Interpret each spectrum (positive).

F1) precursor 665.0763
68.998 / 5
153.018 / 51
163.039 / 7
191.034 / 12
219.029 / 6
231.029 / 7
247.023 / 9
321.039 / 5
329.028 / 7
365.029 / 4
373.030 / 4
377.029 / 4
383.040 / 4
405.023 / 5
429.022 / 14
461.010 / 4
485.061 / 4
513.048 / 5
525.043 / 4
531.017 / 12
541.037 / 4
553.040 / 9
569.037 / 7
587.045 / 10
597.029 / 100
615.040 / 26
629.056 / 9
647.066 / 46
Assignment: Unassigned. CE 27.5.

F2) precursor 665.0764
153.018 / 100 = C7H5O4+
203.034 / 7 = C11H7O4+
219.028 / 7 = C11H7O5+
231.029 / 7 = C12H7O5+
318.036 / 5
319.044 / 7 = C15H11O8+
321.039 / 6
329.029 / 39 = C16H9O8+
339.049 / 6
351.049 / 7 = C19H11O7+
359.039 / 14 = C17H11O9+
367.045 / 10 = C19H11O8+
377.028 / 7
379.044 / 8 = C20H11O8+
395.039 / 17 = C20H11O9+
407.039 / 6 = C21H11O9+
435.033 / 5
451.028 / 5
479.024 / 8
545.034 / 5
559.050 / 7 = C28H15O13+ loss of C3H6O4
577.060 / 13 = C28H17O14+ loss of C3H4O3
587.045 / 30 = C29H15O14+ loss of C2H6O3
605.055 / 48 = C29H17O15+ loss of C2H4O2
615.039 / 20
633.050 / 5 = C30H17O16+ loss of CH4O
647.066 / 17 = C31H19O16+ loss of H2O
665.076 / 22 = C31H21O17+ (precursor)
Assignment: Ion C31H21O17+; neutral C31H20O17, RDBE 22; structure open. CE 27.5.

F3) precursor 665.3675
67.055 / 3
81.071 / 4 = C6H9+
91.055 / 15 = C7H7+
93.070 / 5 = C7H9+
95.086 / 5 = C7H11+
105.070 / 7 = C8H9+
107.086 / 4 = C8H11+
119.049 / 29 = C8H7O+
119.086 / 9 = C9H11+
121.101 / 4
131.086 / 5 = C10H11+
133.101 / 4 = C10H13+
143.085 / 4
145.101 / 7 = C11H13+
147.044 / 100 = C9H7O2+
157.101 / 5 = C12H13+
159.117 / 7 = C12H15+
171.117 / 4
173.132 / 5 = C13H17+
183.117 / 4 = C14H15+
185.132 / 4 = C14H17+
187.148 / 5 = C14H19+
199.148 / 3
201.127 / 10 = C14H17O+
247.133 / 4 = C15H19O3+
453.300 / 17 = C29H41O4+
483.310 / 12 = C30H43O5+ loss of C9H10O4
501.321 / 6 = C30H45O6+ loss of C9H8O3
Assignment: C39H53O9+; most likely C39H52O9 as [M+H]+. No structure assigned. CE 27.5.
